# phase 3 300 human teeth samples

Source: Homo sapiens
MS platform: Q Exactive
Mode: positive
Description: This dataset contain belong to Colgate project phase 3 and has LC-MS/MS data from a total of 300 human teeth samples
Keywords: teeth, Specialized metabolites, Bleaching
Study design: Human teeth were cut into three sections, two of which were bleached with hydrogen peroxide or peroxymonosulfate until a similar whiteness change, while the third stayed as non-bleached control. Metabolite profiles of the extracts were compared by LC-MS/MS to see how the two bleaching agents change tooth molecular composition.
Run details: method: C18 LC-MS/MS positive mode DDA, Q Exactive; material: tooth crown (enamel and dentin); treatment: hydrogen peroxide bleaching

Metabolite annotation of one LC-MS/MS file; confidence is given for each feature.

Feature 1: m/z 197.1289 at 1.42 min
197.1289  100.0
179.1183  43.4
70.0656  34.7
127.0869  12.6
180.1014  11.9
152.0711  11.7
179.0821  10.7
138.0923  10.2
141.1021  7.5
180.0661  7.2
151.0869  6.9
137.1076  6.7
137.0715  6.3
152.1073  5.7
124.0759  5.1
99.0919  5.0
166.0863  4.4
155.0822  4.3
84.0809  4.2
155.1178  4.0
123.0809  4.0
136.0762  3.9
Composition C10H17N2O2+; not identified further.
Annotated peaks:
- m/z 70.0656 C4H8N+ loss of C6H9NO2
- m/z 84.0809 C5H10N+ loss of C5H7NO2
- m/z 99.0919 C5H11N2+ loss of C5H6O2
- m/z 123.0809 C8H11O+ loss of C2H6N2O
- m/z 124.0759 C7H10NO+ loss of C3H7NO
- m/z 127.0869 C6H11N2O+ loss of C4H6O
- m/z 136.0762 C8H10NO+ loss of C2H7NO
- m/z 137.0715 C7H9N2O+ loss of C3H8O
- m/z 137.1076 C8H13N2+ loss of C2H4O2
- m/z 138.0923 C8H12NO+ loss of C2H5NO
- m/z 141.1021 C7H13N2O+ loss of C3H4O
- m/z 151.0869 C8H11N2O+ loss of C2H6O
- m/z 152.0711 C8H10NO2+ loss of C2H7N
- m/z 152.1073 C9H14NO+ loss of CH3NO
- m/z 155.0822 C7H11N2O2+ loss of C3H6
- m/z 155.1178 C8H15N2O+ loss of C2H2O
- m/z 166.0863 C9H12NO2+ loss of CH5N
- m/z 179.1183 C10H15N2O+ loss of H2O
- m/z 180.1014 C10H14NO2+ loss of NH3
- m/z 197.1289 precursor

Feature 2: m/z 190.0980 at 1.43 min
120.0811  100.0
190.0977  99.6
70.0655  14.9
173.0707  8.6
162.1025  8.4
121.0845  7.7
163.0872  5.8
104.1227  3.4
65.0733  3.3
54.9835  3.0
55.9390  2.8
Composition C10H12N3O+; not identified further.
Annotated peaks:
- m/z 70.0655 C4H8N+ loss of C6H4N2O
- m/z 120.0811 C8H10N+ loss of C2H2N2O
- m/z 162.1025 C9H12N3+ loss of CO
- m/z 163.0872 C9H11N2O+ loss of HCN
- m/z 173.0707 C10H9N2O+ loss of NH3
- m/z 190.0977 precursor

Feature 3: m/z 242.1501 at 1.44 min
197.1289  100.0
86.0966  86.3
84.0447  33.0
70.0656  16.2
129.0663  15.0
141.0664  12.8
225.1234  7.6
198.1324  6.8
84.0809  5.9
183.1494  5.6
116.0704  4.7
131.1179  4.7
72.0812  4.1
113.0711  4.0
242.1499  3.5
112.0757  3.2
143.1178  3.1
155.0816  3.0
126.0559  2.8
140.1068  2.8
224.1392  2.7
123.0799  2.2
Ion C11H20N3O3+, likely [M+H]+ of C11H19N3O3; structure open. Class: Carboxylic acids and derivatives.
Possible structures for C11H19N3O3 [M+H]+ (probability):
- CC(C)CC1NC(=O)C(CCC(N)=O)NC1=O, p=50%
- CC(C)CC(NC(=O)C1CCC(=O)N1)C(N)=O, p=14%
- something else, p=36%
Annotated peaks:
- m/z 70.0656 C4H8N+ loss of C7H12N2O3
- m/z 72.0812 C4H10N+ loss of C7H10N2O3
- m/z 84.0447 C4H6NO+ loss of C7H14N2O2
- m/z 84.0809 C5H10N+ loss of C6H10N2O3
- m/z 86.0966 C5H12N+ loss of C6H8N2O3
- m/z 113.0711 C5H9N2O+ loss of C6H11NO2
- m/z 116.0704 C5H10NO2+ loss of C6H10N2O
- m/z 129.0663 C5H9N2O2+ loss of C6H11NO
- m/z 131.1179 C6H15N2O+ loss of C5H5NO2
- m/z 141.0664 C6H9N2O2+ loss of C5H11NO
- m/z 183.1494 C10H19N2O+ loss of CHNO2
- m/z 197.1289 C10H17N2O2+ loss of CH3NO
- m/z 225.1234 C11H17N2O3+ loss of NH3
- m/z 242.1499 precursor

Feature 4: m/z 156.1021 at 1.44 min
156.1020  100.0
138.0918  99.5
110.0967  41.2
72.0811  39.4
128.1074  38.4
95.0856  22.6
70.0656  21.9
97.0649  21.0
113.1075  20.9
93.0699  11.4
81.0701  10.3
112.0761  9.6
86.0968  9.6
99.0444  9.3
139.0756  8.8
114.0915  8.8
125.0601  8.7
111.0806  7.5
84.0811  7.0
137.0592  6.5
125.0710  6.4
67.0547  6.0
Ion C8H14NO2+, likely [M+H]+ of C8H13NO2; structure open.
Annotated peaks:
- m/z 67.0547 C5H7+ loss of C3H7NO2
- m/z 70.0656 C4H8N+ loss of C4H6O2
- m/z 72.0811 C4H10N+ loss of C4H4O2
- m/z 81.0701 C6H9+ loss of C2H5NO2
- m/z 84.0811 C5H10N+ loss of C3H4O2
- m/z 86.0968 C5H12N+ loss of C3H2O2
- m/z 93.0699 C7H9+ loss of CH5NO2
- m/z 95.0856 C7H11+ loss of CH3NO2
- m/z 97.0649 C6H9O+ loss of C2H5NO
- m/z 99.0444 C5H7O2+ loss of C3H7N
- m/z 110.0967 C7H12N+ loss of CH2O2
- m/z 111.0806 C7H11O+ loss of CH3NO
- m/z 112.0761 C6H10NO+ loss of C2H4O
- m/z 114.0915 C6H12NO+ loss of C2H2O
- m/z 125.0601 C7H9O2+ loss of CH5N
- m/z 128.1074 C7H14NO+ loss of CO
- m/z 138.0918 C8H12NO+ loss of H2O
- m/z 139.0756 C8H11O2+ loss of NH3
- m/z 156.1020 precursor

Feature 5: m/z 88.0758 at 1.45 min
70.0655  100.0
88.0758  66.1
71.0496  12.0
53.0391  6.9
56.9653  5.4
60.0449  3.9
Composition C4H10NO+; not identified further.
Annotated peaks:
- m/z 53.0391 C4H5+ loss of H2O + NH3
- m/z 70.0655 C4H8N+ loss of H2O
- m/z 71.0496 C4H7O+ loss of NH3
- m/z 88.0758 precursor

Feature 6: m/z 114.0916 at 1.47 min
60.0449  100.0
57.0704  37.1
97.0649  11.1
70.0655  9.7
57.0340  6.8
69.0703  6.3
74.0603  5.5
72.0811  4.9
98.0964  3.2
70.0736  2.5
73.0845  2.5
Composition C6H12NO+; not identified further.
Annotated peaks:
- m/z 57.0340 C3H5O+ loss of C3H7N
- m/z 57.0704 C4H9+ loss of C2H3NO
- m/z 60.0449 C2H6NO+ loss of C4H6
- m/z 69.0703 C5H9+ loss of CH3NO
- m/z 70.0655 C4H8N+ loss of C2H4O
- m/z 72.0811 C4H10N+ loss of C2H2O
- m/z 74.0603 C3H8NO+ loss of C3H4
- m/z 97.0649 C6H9O+ loss of NH3

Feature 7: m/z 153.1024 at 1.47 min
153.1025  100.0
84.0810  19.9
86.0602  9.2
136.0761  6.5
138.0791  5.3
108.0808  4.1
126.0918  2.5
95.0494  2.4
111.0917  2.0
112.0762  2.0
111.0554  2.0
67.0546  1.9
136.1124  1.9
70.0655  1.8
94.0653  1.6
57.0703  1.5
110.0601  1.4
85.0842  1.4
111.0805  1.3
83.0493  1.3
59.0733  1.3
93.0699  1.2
Ion C8H13N2O+, likely [M+H]+ of C8H12N2O; structure open.
Annotated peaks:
- m/z 57.0703 C4H9+ loss of C4H4N2O
- m/z 67.0546 C5H7+ loss of C3H6N2O
- m/z 70.0655 C4H8N+ loss of C4H5NO
- m/z 83.0493 C5H7O+ loss of C3H6N2
- m/z 84.0810 C5H10N+ loss of C3H3NO
- m/z 86.0602 C4H8NO+ loss of C4H5N
- m/z 93.0699 C7H9+ loss of CH4N2O
- m/z 94.0653 C6H8N+ loss of C2H5NO
- m/z 95.0494 C6H7O+ loss of C2H6N2
- m/z 108.0808 C7H10N+ loss of CH3NO
- m/z 110.0601 C6H8NO+ loss of C2H5N
- m/z 111.0554 C5H7N2O+ loss of C3H6
- m/z 111.0805 C7H11O+ loss of CH2N2
- m/z 111.0917 C6H11N2+ loss of C2H2O
- m/z 112.0762 C6H10NO+ loss of C2H3N
- m/z 126.0918 C7H12NO+ loss of HCN
- m/z 136.0761 C8H10NO+ loss of NH3
- m/z 138.0791 C7H10N2O+•
- m/z 153.1025 precursor

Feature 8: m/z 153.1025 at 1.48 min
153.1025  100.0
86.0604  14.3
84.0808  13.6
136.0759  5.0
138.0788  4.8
Composition C8H13N2O+; not identified further.
Annotated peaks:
- m/z 84.0808 C5H10N+ loss of C3H3NO
- m/z 86.0604 C4H8NO+ loss of C4H5N
- m/z 136.0759 C8H10NO+ loss of NH3
- m/z 138.0788 C7H10N2O+•
- m/z 153.1025 precursor

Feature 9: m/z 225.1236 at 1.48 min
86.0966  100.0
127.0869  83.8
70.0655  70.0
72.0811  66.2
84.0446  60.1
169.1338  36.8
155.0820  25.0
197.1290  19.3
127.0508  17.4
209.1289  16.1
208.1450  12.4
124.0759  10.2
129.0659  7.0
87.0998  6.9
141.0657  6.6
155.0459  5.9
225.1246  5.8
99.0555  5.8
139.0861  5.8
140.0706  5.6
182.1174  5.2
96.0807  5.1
Composition C11H17N2O3+; not identified further.
Annotated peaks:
- m/z 70.0655 C4H8N+ loss of C7H9NO3
- m/z 72.0811 C4H10N+ loss of C7H7NO3
- m/z 84.0446 C4H6NO+ loss of C7H11NO2
- m/z 86.0966 C5H12N+ loss of C6H5NO3
- m/z 96.0807 C6H10N+ loss of C5H7NO3
- m/z 99.0555 C4H7N2O+ loss of C7H10O2
- m/z 124.0759 C7H10NO+ loss of C4H7NO2
- m/z 127.0508 C5H7N2O2+ loss of C6H10O
- m/z 127.0869 C6H11N2O+ loss of C5H6O2
- m/z 129.0659 C5H9N2O2+ loss of C6H8O
- m/z 139.0861 C7H11N2O+ loss of C4H6O2
- m/z 140.0706 C7H10NO2+ loss of C4H7NO
- m/z 141.0657 C6H9N2O2+ loss of C5H8O
- m/z 155.0459 C6H7N2O3+ loss of C5H10
- m/z 155.0820 C7H11N2O2+ loss of C4H6O
- m/z 169.1338 C9H17N2O+ loss of C2O2
- m/z 182.1174 C10H16NO2+ loss of HNCO
- m/z 197.1290 C10H17N2O2+ loss of CO
- m/z 225.1246 precursor

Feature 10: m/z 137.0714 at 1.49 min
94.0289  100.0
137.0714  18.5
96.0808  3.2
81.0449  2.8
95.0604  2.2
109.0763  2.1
Composition C7H9N2O+; not identified further.
Annotated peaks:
- m/z 94.0289 C5H4NO+ loss of C2H5N
- m/z 137.0714 precursor

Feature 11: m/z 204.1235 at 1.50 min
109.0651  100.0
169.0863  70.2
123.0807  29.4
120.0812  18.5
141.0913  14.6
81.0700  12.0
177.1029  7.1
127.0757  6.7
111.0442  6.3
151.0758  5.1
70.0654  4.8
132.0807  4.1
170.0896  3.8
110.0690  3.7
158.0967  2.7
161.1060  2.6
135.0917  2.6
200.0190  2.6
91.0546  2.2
Ion C9H18NO4+, likely [M+NH4]+ of C9H14O4; structure open.
Possible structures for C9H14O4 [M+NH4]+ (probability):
- 3-(2,2-dimethyl-5-oxooxolan-3-yl)propanoic acid, CC1(C)OC(=O)CC1CCC(=O)O, p=6%
- 3-hydroxy-5,5-dimethyl-3-(2-oxopropyl)oxolan-2-one, CC(=O)CC1(O)CC(C)(C)OC1=O, p=4%
- something else, p=90%
Annotated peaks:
- m/z 81.0700 C6H9+ loss of C3H9NO4
- m/z 109.0651 C7H9O+ loss of C2H9NO3
- m/z 111.0442 C6H7O2+ loss of C3H11NO2
- m/z 123.0807 C8H11O+ loss of CH7NO3
- m/z 127.0757 C7H11O2+ loss of C2H7NO2
- m/z 141.0913 C8H13O2+ loss of CH5NO2
- m/z 151.0758 C9H11O2+ loss of 2 H2O + NH3
- m/z 169.0863 C9H13O3+ loss of H2O + NH3

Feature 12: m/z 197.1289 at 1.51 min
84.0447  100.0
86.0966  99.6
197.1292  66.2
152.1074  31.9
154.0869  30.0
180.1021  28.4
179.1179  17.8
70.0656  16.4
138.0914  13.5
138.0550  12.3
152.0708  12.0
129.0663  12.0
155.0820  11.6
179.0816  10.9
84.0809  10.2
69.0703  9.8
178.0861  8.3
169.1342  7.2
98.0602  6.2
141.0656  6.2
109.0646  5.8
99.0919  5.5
Composition C10H17N2O2+; not identified further.
Annotated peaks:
- m/z 69.0703 C5H9+ loss of C5H8N2O2
- m/z 70.0656 C4H8N+ loss of C6H9NO2
- m/z 84.0447 C4H6NO+ loss of C6H11NO
- m/z 84.0809 C5H10N+ loss of C5H7NO2
- m/z 86.0966 C5H12N+ loss of C5H5NO2
- m/z 98.0602 C5H8NO+ loss of C5H9NO
- m/z 99.0919 C5H11N2+ loss of C5H6O2
- m/z 109.0646 C7H9O+ loss of C3H8N2O
- m/z 129.0663 C5H9N2O2+ loss of C5H8
- m/z 138.0550 C7H8NO2+ loss of C3H9N
- m/z 138.0914 C8H12NO+ loss of C2H5NO
- m/z 141.0656 C6H9N2O2+ loss of C4H8
- m/z 152.0708 C8H10NO2+ loss of C2H7N
- m/z 152.1074 C9H14NO+ loss of CH3NO
- m/z 154.0869 C8H12NO2+ loss of C2H5N
- m/z 155.0820 C7H11N2O2+ loss of C3H6
- m/z 169.1342 C9H17N2O+ loss of CO
- m/z 179.1179 C10H15N2O+ loss of H2O
- m/z 180.1021 C10H14NO2+ loss of NH3
- m/z 197.1292 precursor

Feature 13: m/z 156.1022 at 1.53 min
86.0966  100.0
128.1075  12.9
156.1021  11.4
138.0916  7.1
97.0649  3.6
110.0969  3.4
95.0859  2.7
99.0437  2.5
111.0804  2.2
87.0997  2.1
Composition C8H14NO2+; not identified further.
Annotated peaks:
- m/z 86.0966 C5H12N+ loss of C3H2O2
- m/z 128.1075 C7H14NO+ loss of CO
- m/z 138.0916 C8H12NO+ loss of H2O
- m/z 156.1021 precursor

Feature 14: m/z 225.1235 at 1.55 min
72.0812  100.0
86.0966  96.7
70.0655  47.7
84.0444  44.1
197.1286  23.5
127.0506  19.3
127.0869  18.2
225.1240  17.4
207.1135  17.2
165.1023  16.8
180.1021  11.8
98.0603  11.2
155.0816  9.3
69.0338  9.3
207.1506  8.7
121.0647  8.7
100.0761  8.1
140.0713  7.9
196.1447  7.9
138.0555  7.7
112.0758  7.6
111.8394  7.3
Ion C11H17N2O3+, likely [M+H]+ of C11H16N2O3; structure open.
Annotated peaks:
- m/z 69.0338 C4H5O+ loss of C7H12N2O2
- m/z 70.0655 C4H8N+ loss of C7H9NO3
- m/z 72.0812 C4H10N+ loss of C7H7NO3
- m/z 84.0444 C4H6NO+ loss of C7H11NO2
- m/z 86.0966 C5H12N+ loss of C6H5NO3
- m/z 98.0603 C5H8NO+ loss of C6H9NO2
- m/z 100.0761 C5H10NO+ loss of C6H7NO2
- m/z 112.0758 C6H10NO+ loss of C5H7NO2
- m/z 121.0647 C8H9O+ loss of C3H8N2O2
- m/z 127.0506 C5H7N2O2+ loss of C6H10O
- m/z 127.0869 C6H11N2O+ loss of C5H6O2
- m/z 138.0555 C7H8NO2+ loss of C4H9NO
- m/z 140.0713 C7H10NO2+ loss of C4H7NO
- m/z 155.0816 C7H11N2O2+ loss of C4H6O
- m/z 165.1023 C9H13N2O+ loss of C2H4O2
- m/z 180.1021 C10H14NO2+ loss of CH3NO
- m/z 197.1286 C10H17N2O2+ loss of CO
- m/z 207.1135 C11H15N2O2+ loss of H2O
- m/z 225.1240 precursor

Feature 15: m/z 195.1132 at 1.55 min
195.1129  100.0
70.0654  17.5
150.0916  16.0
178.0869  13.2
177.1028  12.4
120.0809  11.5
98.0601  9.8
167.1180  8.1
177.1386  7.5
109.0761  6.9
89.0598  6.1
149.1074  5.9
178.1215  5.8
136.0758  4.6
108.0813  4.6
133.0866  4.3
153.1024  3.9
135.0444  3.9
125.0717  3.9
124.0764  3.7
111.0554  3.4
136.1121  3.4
Composition C10H15N2O2+; not identified further.
Annotated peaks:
- m/z 70.0654 C4H8N+ loss of C6H7NO2
- m/z 98.0601 C5H8NO+ loss of C5H7NO
- m/z 108.0813 C7H10N+ loss of C3H5NO2
- m/z 109.0761 C6H9N2+ loss of C4H6O2
- m/z 111.0554 C5H7N2O+ loss of C5H8O
- m/z 120.0809 C8H10N+ loss of C2H5NO2
- m/z 124.0764 C7H10NO+ loss of C3H5NO
- m/z 125.0717 C6H9N2O+ loss of C4H6O
- m/z 135.0444 C8H7O2+ loss of C2H8N2
- m/z 136.0758 C8H10NO+ loss of C2H5NO
- m/z 136.1121 C9H14N+ loss of CHNO2
- m/z 149.1074 C9H13N2+ loss of CH2O2
- m/z 150.0916 C9H12NO+ loss of CH3NO
- m/z 153.1024 C8H13N2O+ loss of C2H2O
- m/z 167.1180 C9H15N2O+ loss of CO
- m/z 177.1028 C10H13N2O+ loss of H2O
- m/z 178.0869 C10H12NO2+ loss of NH3
- m/z 195.1129 precursor

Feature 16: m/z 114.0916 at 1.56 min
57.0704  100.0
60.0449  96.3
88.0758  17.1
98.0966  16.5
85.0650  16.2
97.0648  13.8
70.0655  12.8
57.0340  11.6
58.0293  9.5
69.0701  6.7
Composition C6H12NO+; not identified further.
Annotated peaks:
- m/z 57.0340 C3H5O+ loss of C3H7N
- m/z 57.0704 C4H9+ loss of C2H3NO
- m/z 58.0293 C2H4NO+ loss of C4H8
- m/z 60.0449 C2H6NO+ loss of C4H6
- m/z 69.0701 C5H9+ loss of CH3NO
- m/z 70.0655 C4H8N+ loss of C2H4O
- m/z 85.0650 C5H9O+ loss of CH3N
- m/z 88.0758 C4H10NO+ loss of C2H2
- m/z 97.0648 C6H9O+ loss of NH3

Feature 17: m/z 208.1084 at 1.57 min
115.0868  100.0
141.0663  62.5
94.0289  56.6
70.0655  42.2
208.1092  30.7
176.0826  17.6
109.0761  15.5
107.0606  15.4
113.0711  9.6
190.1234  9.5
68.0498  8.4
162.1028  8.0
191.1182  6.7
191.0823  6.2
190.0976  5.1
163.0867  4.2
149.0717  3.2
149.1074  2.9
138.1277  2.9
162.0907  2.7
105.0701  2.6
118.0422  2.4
Ion C10H14N3O2+, likely [M+H]+ of C10H13N3O2; structure open. Class: Carboxylic acids and derivatives.
Possible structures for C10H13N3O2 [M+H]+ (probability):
- N-(2-oxopiperidin-3-yl)-1H-pyrrole-2-carboxamide, O=C(NC1CCCNC1=O)c1ccc[nH]1, p=35%
- 1-(1H-pyrrole-2-carbonyl)pyrrolidine-2-carboxamide, NC(=O)C1CCCN1C(=O)c1ccc[nH]1, p=7%
- something else, p=58%
Annotated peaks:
- m/z 68.0498 C4H6N+ loss of C6H8N2O2
- m/z 70.0655 C4H8N+ loss of C6H6N2O2
- m/z 94.0289 C5H4NO+ loss of C5H10N2O
- m/z 107.0606 C6H7N2+ loss of C4H7NO2
- m/z 109.0761 C6H9N2+ loss of C4H5NO2
- m/z 113.0711 C5H9N2O+ loss of C5H5NO
- m/z 115.0868 C5H11N2O+ loss of C5H3NO
- m/z 141.0663 C6H9N2O2+ loss of C4H5N
- m/z 162.1028 C9H12N3+ loss of CH2O2
- m/z 163.0867 C9H11N2O+ loss of CH3NO
- m/z 176.0826 C9H10N3O+ loss of CH4O
- m/z 190.0976 C10H12N3O+ loss of H2O
- m/z 191.0823 C10H11N2O2+ loss of NH3
- m/z 208.1092 precursor

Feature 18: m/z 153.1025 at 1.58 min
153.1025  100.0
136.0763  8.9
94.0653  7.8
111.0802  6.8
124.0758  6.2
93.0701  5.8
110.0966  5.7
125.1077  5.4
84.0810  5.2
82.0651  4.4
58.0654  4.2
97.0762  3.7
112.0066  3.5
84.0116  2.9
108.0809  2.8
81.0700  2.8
Composition C8H13N2O+; not identified further.
Annotated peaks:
- m/z 58.0654 C3H8N+ loss of C5H5NO
- m/z 81.0700 C6H9+ loss of C2H4N2O
- m/z 82.0651 C5H8N+ loss of C3H5NO
- m/z 84.0810 C5H10N+ loss of C3H3NO
- m/z 93.0701 C7H9+ loss of CH4N2O
- m/z 94.0653 C6H8N+ loss of C2H5NO
- m/z 97.0762 C5H9N2+ loss of C3H4O
- m/z 108.0809 C7H10N+ loss of CH3NO
- m/z 110.0966 C7H12N+ loss of HNCO
- m/z 111.0802 C7H11O+ loss of CH2N2
- m/z 124.0758 C7H10NO+ loss of CH3N
- m/z 125.1077 C7H13N2+ loss of CO
- m/z 136.0763 C8H10NO+ loss of NH3
- m/z 153.1025 precursor

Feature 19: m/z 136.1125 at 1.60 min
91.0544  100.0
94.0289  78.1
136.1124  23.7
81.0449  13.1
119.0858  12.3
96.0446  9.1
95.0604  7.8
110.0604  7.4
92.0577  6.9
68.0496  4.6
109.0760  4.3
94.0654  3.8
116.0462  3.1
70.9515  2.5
Composition C9H14N+; not identified further.
Annotated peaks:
- m/z 68.0496 C4H6N+ loss of C5H8
- m/z 91.0544 C7H7+ loss of C2H7N
- m/z 119.0858 C9H11+ loss of NH3
- m/z 136.1124 precursor

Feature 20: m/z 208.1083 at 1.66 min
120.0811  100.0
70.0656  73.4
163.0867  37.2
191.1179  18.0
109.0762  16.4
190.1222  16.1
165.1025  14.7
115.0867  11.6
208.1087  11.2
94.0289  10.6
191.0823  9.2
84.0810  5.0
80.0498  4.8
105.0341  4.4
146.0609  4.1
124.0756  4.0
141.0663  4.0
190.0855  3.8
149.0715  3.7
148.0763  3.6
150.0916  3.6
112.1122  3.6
Composition C10H14N3O2+; not identified further.
Annotated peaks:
- m/z 70.0656 C4H8N+ loss of C6H6N2O2
- m/z 80.0498 C5H6N+ loss of C5H8N2O2
- m/z 84.0810 C5H10N+ loss of C5H4N2O2
- m/z 94.0289 C5H4NO+ loss of C5H10N2O
- m/z 105.0341 C7H5O+ loss of C3H9N3O
- m/z 109.0762 C6H9N2+ loss of C4H5NO2
- m/z 115.0867 C5H11N2O+ loss of C5H3NO
- m/z 120.0811 C8H10N+ loss of C2H4N2O2
- m/z 124.0756 C7H10NO+ loss of C3H4N2O
- m/z 146.0609 C9H8NO+ loss of CH6N2O
- m/z 163.0867 C9H11N2O+ loss of CH3NO
- m/z 165.1025 C9H13N2O+ loss of HNCO
- m/z 191.0823 C10H11N2O2+ loss of NH3
- m/z 208.1087 precursor
